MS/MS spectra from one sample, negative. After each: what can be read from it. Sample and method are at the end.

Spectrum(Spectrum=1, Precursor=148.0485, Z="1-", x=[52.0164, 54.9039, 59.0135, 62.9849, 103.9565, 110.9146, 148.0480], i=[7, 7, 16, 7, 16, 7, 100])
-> No annotation. RT = 6.0 min Collision energy 35.

Spectrum(Spectrum=2, Precursor=89.0244, Z="1-", x=[59.0135, 62.0035, 71.0136, 85.8694, 89.0241], i=[21, 2, 5, 2, 100], ion=["C2H3O2- (loss of CH2O)", "", "C3H3O2- (loss of H2O)", "", "precursor"])
-> The ion is C3H5O3-. May be an in-source fragment. RT = 6.5 min Collision energy 35.

Spectrum(Spectrum=3, Precursor=181.0717, Z="1-", x=[55.0186, 59.0135, 71.0135, 73.0292, 83.0135, 85.0292, 89.0241, 101.0241, 163.0609, 181.0715], i=[14, 100, 84, 17, 7, 14, 34, 53, 11, 43], ion=["C3H3O-", "C2H3O2-", "C3H3O2-", "C3H5O2-", "C4H3O2- (loss of C2H10O4)", "C4H5O2- (loss of C2H8O4)", "C3H5O3- (loss of C3H8O3)", "C4H5O3- (loss of C2H8O3)", "C6H11O5- (loss of H2O)", "precursor"])
-> [M-H]- of C6H14O6. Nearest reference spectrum Mannitol, OCC(O)C(O)C(O)C(O)CO; the fit is partial, so an isomer is as likely. RT = 6.4 min Collision energy 35.

Spectrum(Spectrum=4, Precursor=134.0472, Z="1-", x=[65.0143, 92.0252, 107.0361, 134.0469], i=[3, 13, 41, 100], ion=["C3HN2- (loss of C2H3N3)", "C4H2N3- (loss of CH2N2)", "C4H3N4- (loss of HCN)", "precursor"])
-> Best structure, with high confidence: Adenine, Nc1nc[nH]c2ncnc1-2 (C5H5N5, [M-H]-). RT = 6.5 min Collision energy 35.
Candidates for C5H5N5 [M-H]-, with the chance of each: Adenine, Nc1nc[nH]c2ncnc1-2, p=0.95; something else, p=0.05

Spectrum(Spectrum=5, Precursor=181.0719, Z="1-", x=[55.0186, 59.0135, 71.0136, 73.0292, 77.0543, 85.0293, 89.0241, 101.0241, 121.0442, 181.0716], i=[12, 100, 83, 16, 12, 12, 32, 44, 20, 38], ion=["C3H3O-", "C2H3O2-", "C3H3O2-", "C3H5O2-", "", "C4H5O2- (loss of C2H8O4)", "C3H5O3- (loss of C3H8O3)", "C4H5O3- (loss of C2H8O3)", "", "precursor"])
-> [M-H]- of C6H14O6. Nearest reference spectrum Mannitol, C(O)C(O)C(O)C(O)C(O)CO; the fit is partial, so an isomer is as likely. RT = 6.3 min Collision energy 35.

Spectrum(Spectrum=6, Precursor=115.0401, Z="1-", x=[59.0136, 64.0962, 68.9955, 71.0136, 71.0500, 72.0089, 87.0561, 97.0292, 97.9311, 115.0398], i=[61, 6, 10, 100, 71, 7, 6, 11, 60, 48], ion=["C2H3O2- (loss of C3H4O)", "", "", "C3H3O2- (loss of C2H4O)", "C4H7O- (loss of CO2)", "", "", "C5H5O2- (loss of H2O)", "", "precursor"])
-> The ion is C5H7O3-. RT = 6.0 min Collision energy 35.

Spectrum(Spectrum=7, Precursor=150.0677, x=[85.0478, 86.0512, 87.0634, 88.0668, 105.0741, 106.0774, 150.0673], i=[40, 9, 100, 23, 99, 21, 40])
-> No annotation. RT = 6.3 min Collision energy 35.

Spectrum(Spectrum=8, Precursor=134.0472, Z="1-", x=[65.0142, 92.0251, 107.0360, 134.0467], i=[3, 12, 41, 100], ion=["C3HN2- (loss of C2H3N3)", "C4H2N3- (loss of CH2N2)", "C4H3N4- (loss of HCN)", "precursor"])
-> [M-H]- of Adenine (C5H5N5); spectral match. Nc1ncnc2[nH]cnc12. RT = 6.2 min Collision energy 35.

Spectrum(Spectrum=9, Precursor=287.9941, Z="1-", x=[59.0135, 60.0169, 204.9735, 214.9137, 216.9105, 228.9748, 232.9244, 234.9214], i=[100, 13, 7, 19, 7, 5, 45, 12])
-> Not annotated. RT = 6.0 min Collision energy 35.

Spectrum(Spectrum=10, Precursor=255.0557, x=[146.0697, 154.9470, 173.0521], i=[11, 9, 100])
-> No confident match or formula. RT = 6.4 min Collision energy 35.

Spectrum(Spectrum=11, Precursor=223.0336, Z="1-", x=[59.0135, 72.0087, 79.9570, 106.9806, 141.0164, 147.1378, 148.0480, 165.0332, 165.0743, 165.1477], i=[100, 8, 5, 4, 26, 5, 26, 15, 58, 9], ion=["C2H3O2-", "C2H2NO2-", "", "", "C4H4F3O2- (loss of C3H2N2O)", "", "", "", "", ""])
-> C7H6F3N2O3-; most likely C5H6N2O as [M+CF3COO]-. No structure assigned. Another ion of the same compound would help confirm this. RT = 6.1 min Collision energy 35.

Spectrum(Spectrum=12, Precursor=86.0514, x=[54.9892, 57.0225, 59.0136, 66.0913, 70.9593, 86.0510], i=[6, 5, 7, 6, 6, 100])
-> Unassigned. RT = 6.3 min Collision energy 35.

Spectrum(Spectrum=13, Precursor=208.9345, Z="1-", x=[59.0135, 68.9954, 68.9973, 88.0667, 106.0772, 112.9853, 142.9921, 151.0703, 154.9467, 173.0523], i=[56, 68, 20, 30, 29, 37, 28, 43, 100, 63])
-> Unknown. RT = 6.5 min Collision energy 35.

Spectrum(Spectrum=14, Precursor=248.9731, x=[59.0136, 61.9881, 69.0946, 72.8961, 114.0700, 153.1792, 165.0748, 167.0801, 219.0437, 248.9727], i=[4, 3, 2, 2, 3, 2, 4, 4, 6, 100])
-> No annotation. RT = 6.1 min Collision energy 35.

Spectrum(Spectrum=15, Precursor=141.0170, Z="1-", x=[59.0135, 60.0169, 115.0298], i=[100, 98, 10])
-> Unknown. RT = 6.3 min Collision energy 35.

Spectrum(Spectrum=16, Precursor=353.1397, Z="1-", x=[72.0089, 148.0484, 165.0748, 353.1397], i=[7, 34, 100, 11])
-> Unknown. RT = 6.1 min Collision energy 35.

Spectrum(Spectrum=17, Precursor=89.0244, Z="1-", x=[50.0041, 59.0135, 71.0137, 79.9422, 85.1217, 89.0242], i=[2, 21, 2, 2, 2, 100], ion=["", "C2H3O2- (loss of CH2O)", "C3H3O2- (loss of H2O)", "", "", "precursor"])
-> C3H5O3-; most likely C3H6O3 as [M-H]-. No structure assigned. Likely class: Organooxygen compounds. RT = 6.3 min Collision energy 35.
Candidates for C3H6O3 [M-H]-, with the chance of each: Dihydroxyacetone, O=C(CO)CO, p=0.36; 3-hydroxypropionic acid, O=C(O)CCO, p=0.06; something else, p=0.58

Spectrum(Spectrum=18, Precursor=134.0473, Z="1-", x=[65.0142, 92.0251, 107.0360, 134.0468], i=[3, 11, 36, 100], ion=["C3HN2- (loss of C2H3N3)", "C4H2N3- (loss of CH2N2)", "C4H3N4- (loss of HCN)", "precursor"])
-> C5H5N5, seen as [M-H]-. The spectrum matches Adenine, Nc1ncnc2[nH]cnc12 (MSI level 2). RT = 6.3 min Collision energy 35.

Spectrum(Spectrum=19, Precursor=179.0382, Z="1-", x=[59.0136], i=[100], ion=["C2H3O2-"])
-> Best ion formula, uncertain: C6H11O4S-. RT = 6.0 min Collision energy 35.

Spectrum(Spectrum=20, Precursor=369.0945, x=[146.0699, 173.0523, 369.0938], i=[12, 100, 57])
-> Not annotated. RT = 6.4 min Collision energy 35.

Spectrum(Spectrum=21, Precursor=128.0354, Z="1-", x=[66.8819, 74.0033, 77.0123, 84.0452, 128.0348], i=[4, 4, 4, 4, 100], ion=["", "", "", "C4H6NO- (loss of CO2)", "precursor"])
-> The ion is C5H6NO3-. RT = 6.1 min Collision energy 35.

Spectrum(Spectrum=22, Precursor=128.0354, Z="1-", x=[70.9467, 74.0035, 80.0572, 82.0297, 128.0350], i=[4, 6, 4, 4, 100], ion=["", "", "", "C4H4NO- (loss of CH2O2)", "precursor"])
-> The ion is C5H6NO3-. RT = 6.0 min Collision energy 35.

Spectrum(Spectrum=23, Precursor=179.0383, Z="1-", x=[59.0135], i=[100], ion=["C2H3O2-"])
-> C6H11O4S-; most likely C6H12O4S as [M-H]-. No structure assigned. RT = 6.5 min Collision energy 35.

Spectrum(Spectrum=24, Precursor=134.0472, Z="1-", x=[65.0142, 92.0251, 107.0360, 134.0468], i=[2, 12, 37, 100], ion=["C3HN2- (loss of C2H3N3)", "C4H2N3- (loss of CH2N2)", "C4H3N4- (loss of HCN)", "precursor"])
-> Best structure, with high confidence: Adenine, Nc1nc[nH]c2ncnc1-2 (C5H5N5, [M-H]-). RT = 6.0 min Collision energy 35.
Candidates for C5H5N5 [M-H]-, with the chance of each: Adenine, Nc1nc[nH]c2ncnc1-2, p=0.95; something else, p=0.05

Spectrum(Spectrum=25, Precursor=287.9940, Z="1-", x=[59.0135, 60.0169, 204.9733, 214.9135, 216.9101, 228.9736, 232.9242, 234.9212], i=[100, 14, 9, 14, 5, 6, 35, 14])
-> No confident match or formula. RT = 6.1 min Collision energy 35.

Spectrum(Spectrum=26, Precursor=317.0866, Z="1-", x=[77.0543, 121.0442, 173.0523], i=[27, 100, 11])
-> Unassigned. RT = 6.3 min Collision energy 35.

Spectrum(Spectrum=27, Precursor=134.0472, Z="1-", x=[65.0142, 92.0251, 107.0359, 134.0467], i=[3, 10, 39, 100], ion=["C3HN2- (loss of C2H3N3)", "C4H2N3- (loss of CH2N2)", "C4H3N4- (loss of HCN)", "precursor"])
-> Best structure, with high confidence: Adenine, Nc1nc[nH]c2ncnc1-2 (C5H5N5, [M-H]-). RT = 5.9 min Collision energy 35.
Candidates for C5H5N5 [M-H]-, with the chance of each: Adenine, Nc1nc[nH]c2ncnc1-2, p=0.95; something else, p=0.05

Spectrum(Spectrum=28, Precursor=128.0353, Z="1-", x=[57.0342, 61.9534, 84.0453, 86.0246, 128.0350], i=[4, 3, 6, 4, 100], ion=["C3H5O- (loss of C2HNO2)", "", "C4H6NO- (loss of CO2)", "C3H4NO2- (loss of C2H2O)", "precursor"])
-> The ion is C5H6NO3-. RT = 6.2 min Collision energy 35.

Spectrum(Spectrum=29, Precursor=115.0401, Z="1-", x=[59.0136, 68.9955, 71.0136, 71.0500, 72.0087, 87.0562, 97.0292, 97.9311, 107.0175, 115.0397], i=[69, 19, 77, 100, 9, 13, 16, 42, 7, 56], ion=["C2H3O2- (loss of C3H4O)", "", "C3H3O2- (loss of C2H4O)", "C4H7O- (loss of CO2)", "", "", "C5H5O2- (loss of H2O)", "", "", "precursor"])
-> The ion is C5H7O3-. RT = 6.3 min Collision energy 35.

Spectrum(Spectrum=30, Precursor=134.0473, Z="1-", x=[65.0143, 92.0252, 107.0361, 134.0469], i=[3, 11, 39, 100], ion=["C3HN2- (loss of C2H3N3)", "C4H2N3- (loss of CH2N2)", "C4H3N4- (loss of HCN)", "precursor"])
-> Best structure, with high confidence: Adenine, Nc1nc[nH]c2ncnc1-2 (C5H5N5, [M-H]-). RT = 6.1 min Collision energy 35.
Candidates for C5H5N5 [M-H]-, with the chance of each: Adenine, Nc1nc[nH]c2ncnc1-2, p=0.95; something else, p=0.05

Spectrum(Spectrum=31, Precursor=134.0472, Z="1-", x=[65.0142, 92.0251, 107.0360, 134.0468], i=[3, 12, 38, 100], ion=["C3HN2- (loss of C2H3N3)", "C4H2N3- (loss of CH2N2)", "C4H3N4- (loss of HCN)", "precursor"])
-> Best structure, with high confidence: Adenine, Nc1nc[nH]c2ncnc1-2 (C5H5N5, [M-H]-). RT = 6.4 min Collision energy 35.
Candidates for C5H5N5 [M-H]-, with the chance of each: Adenine, Nc1nc[nH]c2ncnc1-2, p=0.95; something else, p=0.05

Spectrum(Spectrum=32, Precursor=196.9947, Z="1-", x=[59.0135, 76.9698, 94.9803, 119.0167, 154.9472, 178.9835, 196.9941], i=[52, 14, 5, 17, 29, 100, 23], ion=["C2H3O2-", "CHO2S-", "CH3O3S-", "C4H7O2S- (loss of CH2O2S)", "C2H3O4S2- (loss of C3H6)", "C5H7O3S2- (loss of H2O)", "precursor"])
-> Best formula C5H10O4S2 as [M-H]-; not identified further. RT = 6.5 min Collision energy 35.

Spectrum(Spectrum=33, Precursor=134.0472, Z="1-", x=[65.0142, 92.0251, 107.0360, 134.0468], i=[3, 10, 37, 100], ion=["C3HN2- (loss of C2H3N3)", "C4H2N3- (loss of CH2N2)", "C4H3N4- (loss of HCN)", "precursor"])
-> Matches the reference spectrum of Adenine. Formula C5H5N5, ion [M-H]-, structure n1c[nH]c2ncnc(N)c12. RT = 6.2 min Collision energy 35.

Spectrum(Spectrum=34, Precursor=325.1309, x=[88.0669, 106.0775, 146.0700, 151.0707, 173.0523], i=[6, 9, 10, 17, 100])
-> Unassigned. RT = 6.4 min Collision energy 35.

Spectrum(Spectrum=35, Precursor=115.0402, Z="1-", x=[59.0136, 68.9955, 71.0136, 71.0500, 87.0561, 97.0291, 97.9311, 109.1330, 115.0398], i=[50, 16, 100, 63, 10, 6, 53, 5, 32], ion=["C2H3O2- (loss of C3H4O)", "", "C3H3O2- (loss of C2H4O)", "C4H7O- (loss of CO2)", "", "C5H5O2- (loss of H2O)", "", "", "precursor"])
-> The ion is C5H7O3-. RT = 5.9 min Collision energy 35.

Spectrum(Spectrum=36, Precursor=89.0244, Z="1-", x=[56.9996, 59.0135, 71.0137, 86.0511, 89.0241], i=[2, 19, 5, 4, 100], ion=["", "C2H3O2- (loss of CH2O)", "C3H3O2- (loss of H2O)", "", "precursor"])
-> The ion is C3H5O3-. May be an in-source fragment. RT = 6.4 min Collision energy 35.

Spectrum(Spectrum=37, Precursor=186.0774, Z="1-", x=[72.0452, 82.0295, 98.0244, 100.0401, 114.0921, 124.0765, 140.0715, 142.0870, 168.0663, 186.0770], i=[10, 19, 4, 9, 18, 78, 5, 40, 18, 100], ion=["C3H6NO-", "C4H4NO-", "C4H4NO2- (loss of C4H8O2)", "C4H6NO2- (loss of C4H6O2)", "C6H12NO- (loss of C2O3)", "C7H10NO- (loss of CH2O3)", "C7H10NO2- (loss of CH2O2)", "C7H12NO2- (loss of CO2)", "C8H10NO3- (loss of H2O)", "precursor"])
-> The ion is C8H12NO4-. RT = 6.3 min Collision energy 35.

Spectrum(Spectrum=38, Precursor=115.0401, Z="1-", x=[59.0135, 63.8836, 68.9954, 71.0135, 71.0499, 72.0089, 87.0559, 97.0291, 97.9309, 115.0396], i=[53, 7, 25, 93, 100, 8, 11, 11, 57, 40], ion=["C2H3O2- (loss of C3H4O)", "", "", "C3H3O2- (loss of C2H4O)", "C4H7O- (loss of CO2)", "", "", "C5H5O2- (loss of H2O)", "", "precursor"])
-> The ion is C5H7O3-. RT = 6.2 min Collision energy 35.

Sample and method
Organism: Homo sapiens
Acquired on: Thermo Orbitrap Fusion Lumos Tribrid
Study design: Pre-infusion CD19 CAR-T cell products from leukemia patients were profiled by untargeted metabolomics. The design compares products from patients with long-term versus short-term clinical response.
Clinical group: leukemia
Method: HILIC negative mode
Material: pre-infusion CD19 CAR-T cells
Run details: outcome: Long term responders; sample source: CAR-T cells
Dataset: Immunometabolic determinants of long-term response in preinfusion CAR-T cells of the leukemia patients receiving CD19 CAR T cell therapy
